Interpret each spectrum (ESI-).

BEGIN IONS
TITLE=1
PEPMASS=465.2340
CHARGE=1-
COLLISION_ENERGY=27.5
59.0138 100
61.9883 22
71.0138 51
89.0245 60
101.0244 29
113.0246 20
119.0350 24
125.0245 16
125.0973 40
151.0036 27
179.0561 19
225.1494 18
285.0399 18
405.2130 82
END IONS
Composition C21H37O11-; not identified further.
Assigned peaks: 405.2130 = C19H33O9- (C2H4O2 lost); 225.1494 = C13H21O3-; 179.0561 = C6H11O6-; 125.0973 = C8H13O-; 125.0245 = C6H5O3-; 119.0350 = C4H7O4-; 113.0246 = C5H5O3-; 101.0244 = C4H5O3-; 89.0245 = C3H5O3-; 71.0138 = C3H3O2-; 59.0138 = C2H3O2-

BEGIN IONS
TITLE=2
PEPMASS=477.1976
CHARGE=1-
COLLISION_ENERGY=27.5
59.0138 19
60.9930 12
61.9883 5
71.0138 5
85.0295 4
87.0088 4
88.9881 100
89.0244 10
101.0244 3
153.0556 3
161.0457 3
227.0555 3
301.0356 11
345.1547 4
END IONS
Composition C21H33O12-; not identified further.
Assigned peaks: 89.0244 = C3H5O3-; 88.9881 = C2HO4-; 71.0138 = C3H3O2-; 60.9930 = CHO3-; 59.0138 = C2H3O2-

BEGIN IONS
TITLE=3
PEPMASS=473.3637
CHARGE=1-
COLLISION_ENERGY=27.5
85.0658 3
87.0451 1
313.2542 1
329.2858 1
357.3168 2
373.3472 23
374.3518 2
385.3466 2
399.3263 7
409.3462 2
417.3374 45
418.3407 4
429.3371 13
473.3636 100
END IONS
Composition C30H49O4-; not identified further.
Assigned peaks: 473.3636 = C30H49O4- (precursor); 429.3371 = C28H45O3- (C2H4O lost); 417.3374 = C27H45O3- (C3H4O lost); 399.3263 = C27H43O2- (C3H6O2 lost); 373.3472 = C26H45O-; 357.3168 = C25H41O-; 85.0658 = C5H9O-

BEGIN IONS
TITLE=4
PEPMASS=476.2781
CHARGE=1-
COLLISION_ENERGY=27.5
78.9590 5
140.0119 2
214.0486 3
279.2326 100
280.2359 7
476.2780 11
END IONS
[M-H]- of LPE 18:2, C23H44NO7P (rule-based lipid annotation).
Assigned peaks: 476.2780 = C23H43NO7P- (precursor); 279.2326 = C18H31O2-; 78.9590 = O3P-

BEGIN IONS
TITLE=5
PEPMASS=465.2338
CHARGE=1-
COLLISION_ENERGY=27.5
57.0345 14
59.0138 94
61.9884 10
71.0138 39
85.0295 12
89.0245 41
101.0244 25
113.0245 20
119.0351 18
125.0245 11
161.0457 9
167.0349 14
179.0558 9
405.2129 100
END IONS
Level 3: related to the [M+HCOO]- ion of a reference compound, CC(O)C=CC1(O)C(C)C(O)C(OC2OC(CO)C(O)C(O)C2O)CC1(C)C, with +CH2 (+14.0157 Da). (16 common, 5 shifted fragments) Formula C20H36O9, [M+HCOO]-. Reads as one more CH2 (methylated form or homolog). The scaffold is a hypothesis.
Assigned peaks: 405.2129 = C19H33O9- (C2H4O2 lost); 179.0558 = C6H11O6-; 161.0457 = C6H9O5-; 119.0351 = C4H7O4-; 113.0245 = C5H5O3-; 101.0244 = C4H5O3-; 89.0245 = C3H5O3-; 85.0295 = C4H5O2-; 71.0138 = C3H3O2-; 59.0138 = C2H3O2-; 57.0345 = C3H5O-

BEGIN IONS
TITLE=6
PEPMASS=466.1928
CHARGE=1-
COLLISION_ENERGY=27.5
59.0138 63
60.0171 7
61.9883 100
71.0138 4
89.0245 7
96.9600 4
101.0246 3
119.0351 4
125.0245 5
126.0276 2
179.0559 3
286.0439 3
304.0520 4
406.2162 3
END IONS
Level 4: C19H32NO12-.
Assigned peaks: 304.0520 = C7H14NO12-; 125.0245 = C6H5O3-; 89.0245 = C3H5O3-; 71.0138 = C3H3O2-; 59.0138 = C2H3O2-

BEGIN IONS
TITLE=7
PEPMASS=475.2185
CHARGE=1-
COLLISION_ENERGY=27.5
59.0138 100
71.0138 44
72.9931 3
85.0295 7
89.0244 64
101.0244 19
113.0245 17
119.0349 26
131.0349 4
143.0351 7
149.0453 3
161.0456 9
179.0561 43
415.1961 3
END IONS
Likely formula C22H36O11 ([M-H]-, ion C22H35O11-).
Assigned peaks: 179.0561 = C6H11O6-; 161.0456 = C6H9O5-; 143.0351 = C6H7O4-; 119.0349 = C4H7O4-; 113.0245 = C5H5O3-; 101.0244 = C4H5O3-; 89.0244 = C3H5O3-; 85.0295 = C4H5O2-; 71.0138 = C3H3O2-; 59.0138 = C2H3O2-

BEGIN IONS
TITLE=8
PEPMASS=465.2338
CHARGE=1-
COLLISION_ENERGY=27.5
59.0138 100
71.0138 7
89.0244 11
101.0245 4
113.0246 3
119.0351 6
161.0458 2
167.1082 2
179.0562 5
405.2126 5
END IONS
Composition C21H37O11-; not identified further.
Assigned peaks: 405.2126 = C19H33O9- (C2H4O2 lost); 179.0562 = C6H11O6-; 119.0351 = C4H7O4-; 89.0244 = C3H5O3-; 71.0138 = C3H3O2-; 59.0138 = C2H3O2-

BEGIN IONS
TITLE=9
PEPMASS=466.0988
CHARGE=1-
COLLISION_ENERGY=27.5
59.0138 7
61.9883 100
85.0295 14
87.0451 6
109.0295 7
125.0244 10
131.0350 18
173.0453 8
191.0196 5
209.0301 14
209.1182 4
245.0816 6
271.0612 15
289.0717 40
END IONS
Formula only (level 4): ion C20H20NO12-; adduct uncertain.
Assigned peaks: 289.0717 = C15H13O6-; 271.0612 = C15H11O5-; 245.0816 = C14H13O4-; 209.0301 = C6H9O8-; 191.0196 = C6H7O7-; 173.0453 = C7H9O5-; 131.0350 = C5H7O4-; 125.0244 = C6H5O3-; 109.0295 = C6H5O2-; 87.0451 = C4H7O2-; 85.0295 = C4H5O2-; 59.0138 = C2H3O2-

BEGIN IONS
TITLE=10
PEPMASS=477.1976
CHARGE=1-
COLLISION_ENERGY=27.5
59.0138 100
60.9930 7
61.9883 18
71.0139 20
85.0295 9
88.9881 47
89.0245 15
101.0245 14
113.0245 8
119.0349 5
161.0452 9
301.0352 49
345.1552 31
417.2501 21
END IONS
Composition C21H33O12-; not identified further.
Assigned peaks: 345.1552 = C16H25O8-; 161.0452 = C6H9O5-; 119.0349 = C4H7O4-; 113.0245 = C5H5O3-; 101.0245 = C4H5O3-; 89.0245 = C3H5O3-; 88.9881 = C2HO4-; 85.0295 = C4H5O2-; 71.0139 = C3H3O2-; 60.9930 = CHO3-; 59.0138 = C2H3O2-

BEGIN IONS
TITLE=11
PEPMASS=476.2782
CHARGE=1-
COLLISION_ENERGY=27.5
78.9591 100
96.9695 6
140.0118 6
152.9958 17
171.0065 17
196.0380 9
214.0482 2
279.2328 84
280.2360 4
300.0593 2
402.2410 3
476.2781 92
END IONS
Level 3: LPE 18:2 | C23H44NO7P | [M-H]-. Double-bond position and branching are not determined.
Assigned peaks: 476.2781 = C23H43NO7P- (precursor); 279.2328 = C18H31O2-; 196.0380 = C5H11NO5P-; 171.0065 = C3H8O6P-; 152.9958 = C3H6O5P-; 140.0118 = C2H7NO4P-; 96.9695 = H2O4P-; 78.9591 = O3P-

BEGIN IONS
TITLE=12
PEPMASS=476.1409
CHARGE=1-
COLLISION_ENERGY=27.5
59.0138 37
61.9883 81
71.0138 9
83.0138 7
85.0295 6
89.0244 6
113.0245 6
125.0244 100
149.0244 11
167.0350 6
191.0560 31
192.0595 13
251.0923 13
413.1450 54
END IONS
Level 4: C19H26NO13-.
Assigned peaks: 251.0923 = C13H15O5-; 191.0560 = C7H11O6-; 167.0350 = C8H7O4-; 149.0244 = C8H5O3-; 125.0244 = C6H5O3-; 113.0245 = C5H5O3-; 89.0244 = C3H5O3-; 85.0295 = C4H5O2-; 83.0138 = C4H3O2-; 71.0138 = C3H3O2-; 59.0138 = C2H3O2-

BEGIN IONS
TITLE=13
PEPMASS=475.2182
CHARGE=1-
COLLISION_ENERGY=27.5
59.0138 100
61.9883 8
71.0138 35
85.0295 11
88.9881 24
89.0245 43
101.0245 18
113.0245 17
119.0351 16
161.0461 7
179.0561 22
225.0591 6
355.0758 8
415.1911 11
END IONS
Composition C22H35O11-; not identified further.
Assigned peaks: 179.0561 = C6H11O6-; 161.0461 = C6H9O5-; 119.0351 = C4H7O4-; 113.0245 = C5H5O3-; 101.0245 = C4H5O3-; 89.0245 = C3H5O3-; 88.9881 = C2HO4-; 85.0295 = C4H5O2-; 71.0138 = C3H3O2-; 59.0138 = C2H3O2-

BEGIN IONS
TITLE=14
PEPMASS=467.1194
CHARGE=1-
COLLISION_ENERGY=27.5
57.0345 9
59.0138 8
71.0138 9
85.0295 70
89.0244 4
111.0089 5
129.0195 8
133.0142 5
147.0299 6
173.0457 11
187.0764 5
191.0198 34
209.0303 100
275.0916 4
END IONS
Likely formula C21H24O12 ([M-H]-, ion C21H23O12-).
Assigned peaks: 209.0303 = C6H9O8-; 191.0198 = C6H7O7-; 187.0764 = C12H11O2-; 173.0457 = C7H9O5-; 147.0299 = C5H7O5-; 133.0142 = C4H5O5-; 129.0195 = C5H5O4-; 111.0089 = C5H3O3-; 85.0295 = C4H5O2-; 71.0138 = C3H3O2-; 59.0138 = C2H3O2-; 57.0345 = C3H5O-

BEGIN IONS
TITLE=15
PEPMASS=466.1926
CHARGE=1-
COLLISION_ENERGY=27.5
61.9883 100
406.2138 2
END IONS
The ion is best explained as C19H32NO12-.

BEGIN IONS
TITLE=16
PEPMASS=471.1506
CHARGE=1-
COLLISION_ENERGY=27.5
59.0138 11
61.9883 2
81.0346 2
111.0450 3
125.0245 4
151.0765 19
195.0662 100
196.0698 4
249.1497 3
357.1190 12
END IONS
Likely formula C21H28O12 ([M-H]-, ion C21H27O12-).
Assigned peaks: 357.1190 = C16H21O9-; 195.0662 = C10H11O4-; 151.0765 = C9H11O2-; 125.0245 = C6H5O3-; 59.0138 = C2H3O2-

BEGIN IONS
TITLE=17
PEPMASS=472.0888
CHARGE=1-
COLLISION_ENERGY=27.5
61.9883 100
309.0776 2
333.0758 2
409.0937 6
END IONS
Precursor ion composition C22H18NO11-; no structure assigned.

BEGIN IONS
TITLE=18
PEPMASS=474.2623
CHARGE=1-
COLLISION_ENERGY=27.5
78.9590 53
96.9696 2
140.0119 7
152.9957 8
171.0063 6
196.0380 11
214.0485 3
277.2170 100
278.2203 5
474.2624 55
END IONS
lysophosphatidylethanolamine; LPE 18:3; C23H42NO7P; [M-H]-.
Assigned peaks: 474.2624 = C23H41NO7P- (precursor); 277.2170 = C18H29O2-; 196.0380 = C5H11NO5P-; 171.0063 = C3H8O6P-; 152.9957 = C3H6O5P-; 140.0119 = C2H7NO4P-; 78.9590 = O3P-

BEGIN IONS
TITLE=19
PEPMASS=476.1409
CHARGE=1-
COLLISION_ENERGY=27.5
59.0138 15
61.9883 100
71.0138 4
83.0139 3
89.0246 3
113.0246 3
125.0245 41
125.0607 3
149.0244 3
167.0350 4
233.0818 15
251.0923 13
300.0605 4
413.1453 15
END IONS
Formula only (level 4): ion C19H26NO13-; adduct uncertain.
Assigned peaks: 251.0923 = C13H15O5-; 233.0818 = C13H13O4-; 125.0245 = C6H5O3-; 59.0138 = C2H3O2-

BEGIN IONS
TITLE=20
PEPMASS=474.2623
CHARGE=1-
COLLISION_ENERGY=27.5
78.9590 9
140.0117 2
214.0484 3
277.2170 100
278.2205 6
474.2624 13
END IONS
lysophosphatidylethanolamine; LPE 18:3; C23H42NO7P; [M-H]-.
Assigned peaks: 474.2624 = C23H41NO7P- (precursor); 277.2170 = C18H29O2-; 78.9590 = O3P-

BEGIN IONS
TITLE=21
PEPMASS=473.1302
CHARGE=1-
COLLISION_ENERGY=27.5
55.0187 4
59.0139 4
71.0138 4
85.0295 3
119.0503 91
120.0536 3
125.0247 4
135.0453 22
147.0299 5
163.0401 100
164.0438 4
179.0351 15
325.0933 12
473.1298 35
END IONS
Likely formula C20H26O13 ([M-H]-, ion C20H25O13-).
Assigned peaks: 473.1298 = C20H25O13- (precursor); 325.0933 = C15H17O8-; 179.0351 = C9H7O4-; 163.0401 = C9H7O3-; 147.0299 = C5H7O5-; 135.0453 = C8H7O2-; 125.0247 = C6H5O3-; 119.0503 = C8H7O-; 59.0139 = C2H3O2-; 55.0187 = C3H3O-

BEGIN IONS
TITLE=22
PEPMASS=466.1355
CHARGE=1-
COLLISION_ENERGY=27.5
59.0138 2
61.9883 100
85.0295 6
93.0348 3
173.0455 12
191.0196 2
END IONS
Formula only (level 4): ion C21H24NO11-; adduct uncertain.
Assigned peaks: 173.0455 = C7H9O5-; 85.0295 = C4H5O2-

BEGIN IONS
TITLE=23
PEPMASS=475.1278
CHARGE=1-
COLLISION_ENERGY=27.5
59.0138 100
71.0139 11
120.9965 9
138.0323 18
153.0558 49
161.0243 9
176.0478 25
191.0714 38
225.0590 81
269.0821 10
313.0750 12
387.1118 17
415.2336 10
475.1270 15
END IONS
Likely formula C20H28O11S ([M-H]-, ion C20H27O11S-).
Assigned peaks: 475.1270 = C20H27O11S- (precursor); 387.1118 = C17H23O8S- (C3H4O3 lost); 313.0750 = C14H17O6S-; 225.0590 = C11H13O3S-; 191.0714 = C11H11O3-; 176.0478 = C10H8O3-•; 161.0243 = C9H5O3-; 153.0558 = C8H9O3-; 138.0323 = C7H6O3-•; 120.9965 = C3H5O3S-; 71.0139 = C3H3O2-; 59.0138 = C2H3O2-

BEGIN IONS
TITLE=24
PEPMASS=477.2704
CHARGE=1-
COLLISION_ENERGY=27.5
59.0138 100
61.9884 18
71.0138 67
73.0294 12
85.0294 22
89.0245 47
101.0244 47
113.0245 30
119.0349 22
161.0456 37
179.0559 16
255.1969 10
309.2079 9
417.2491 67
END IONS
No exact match. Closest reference: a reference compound, CC(O)C=CC1C(C)C(OC2OC(CO)C(O)C(O)C2O)C(O)CC1(C)C ([M+CH3COO]- 449.2392), shifted by +28.0313 (+C2H4). 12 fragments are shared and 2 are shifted. Ion C23H41O10-, neutral C21H38O8. The link is tentative.
Assigned peaks: 417.2491 = C21H37O8- (C2H4O2 lost); 255.1969 = C15H27O3-; 161.0456 = C6H9O5-; 113.0245 = C5H5O3-; 101.0244 = C4H5O3-; 89.0245 = C3H5O3-; 85.0294 = C4H5O2-; 73.0294 = C3H5O2-; 71.0138 = C3H3O2-; 59.0138 = C2H3O2-

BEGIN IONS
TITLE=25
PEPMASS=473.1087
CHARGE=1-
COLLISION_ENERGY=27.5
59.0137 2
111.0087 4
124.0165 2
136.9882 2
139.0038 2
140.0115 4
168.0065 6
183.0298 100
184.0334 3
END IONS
Tentative composition C23H21O11-.
Assigned peaks: 183.0298 = C8H7O5-

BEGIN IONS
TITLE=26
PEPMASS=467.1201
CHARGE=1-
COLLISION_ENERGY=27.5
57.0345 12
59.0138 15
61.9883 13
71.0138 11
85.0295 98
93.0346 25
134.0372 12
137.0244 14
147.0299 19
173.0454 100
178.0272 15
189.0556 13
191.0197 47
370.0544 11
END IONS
Composition C21H23O12-; not identified further.
Assigned peaks: 370.0544 = C15H14O11-•; 191.0197 = C6H7O7-; 189.0556 = C11H9O3-; 178.0272 = C9H6O4-•; 173.0454 = C7H9O5-; 147.0299 = C5H7O5-; 137.0244 = C7H5O3-; 134.0372 = C8H6O2-•; 93.0346 = C6H5O-; 85.0295 = C4H5O2-; 71.0138 = C3H3O2-; 59.0138 = C2H3O2-; 57.0345 = C3H5O-

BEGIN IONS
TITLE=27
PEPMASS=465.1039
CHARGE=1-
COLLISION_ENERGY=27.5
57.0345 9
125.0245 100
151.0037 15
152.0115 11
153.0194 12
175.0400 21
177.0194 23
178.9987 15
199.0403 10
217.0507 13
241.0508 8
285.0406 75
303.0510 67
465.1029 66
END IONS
Formula C21H22O12, ion [M-H]-. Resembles Taxifolin 7-glucoside (Oc1cc(OC2OC(CO)C(O)C(O)C2O)cc2c1C(=O)C(O)C(c1ccc(O)c(O)c1)O2) but not peak for peak; possibly an isomer. Belongs to Flavonoids.
Assigned peaks: 465.1029 = C21H21O12- (precursor); 303.0510 = C15H11O7-; 285.0406 = C15H9O6-; 241.0508 = C14H9O4-; 217.0507 = C12H9O4-; 199.0403 = C12H7O3-; 177.0194 = C9H5O4-; 175.0400 = C10H7O3-; 153.0194 = C7H5O4-; 152.0115 = C7H4O4-•; 125.0245 = C6H5O3-; 57.0345 = C3H5O-

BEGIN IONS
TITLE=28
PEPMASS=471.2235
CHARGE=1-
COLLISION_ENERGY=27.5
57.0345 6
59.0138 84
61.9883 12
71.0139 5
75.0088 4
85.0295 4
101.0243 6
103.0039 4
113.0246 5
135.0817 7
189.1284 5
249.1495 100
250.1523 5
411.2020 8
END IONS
Composition C23H35O10-; not identified further.
Assigned peaks: 411.2020 = C21H31O8- (C2H4O2 lost); 249.1495 = C15H21O3-; 189.1284 = C13H17O-; 135.0817 = C9H11O-; 113.0246 = C5H5O3-; 101.0243 = C4H5O3-; 71.0139 = C3H3O2-; 59.0138 = C2H3O2-; 57.0345 = C3H5O-

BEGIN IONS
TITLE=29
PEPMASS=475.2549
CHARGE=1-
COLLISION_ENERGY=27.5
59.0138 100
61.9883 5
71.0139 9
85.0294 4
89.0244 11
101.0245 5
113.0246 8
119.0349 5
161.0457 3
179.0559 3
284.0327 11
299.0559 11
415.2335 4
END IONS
Composition C23H39O10-; not identified further.
Assigned peaks: 119.0349 = C4H7O4-; 113.0246 = C5H5O3-; 101.0245 = C4H5O3-; 89.0244 = C3H5O3-; 85.0294 = C4H5O2-; 71.0139 = C3H3O2-; 59.0138 = C2H3O2-

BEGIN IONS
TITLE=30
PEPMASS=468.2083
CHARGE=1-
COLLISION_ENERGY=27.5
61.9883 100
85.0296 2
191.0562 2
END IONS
Level 4: C19H34NO12-.

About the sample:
Source given for the study: Biancaea decapetala
Instrument: Q Exactive
Title: Reference metabolome of Biancaea decapetala, several tissues, redundant spectra removed
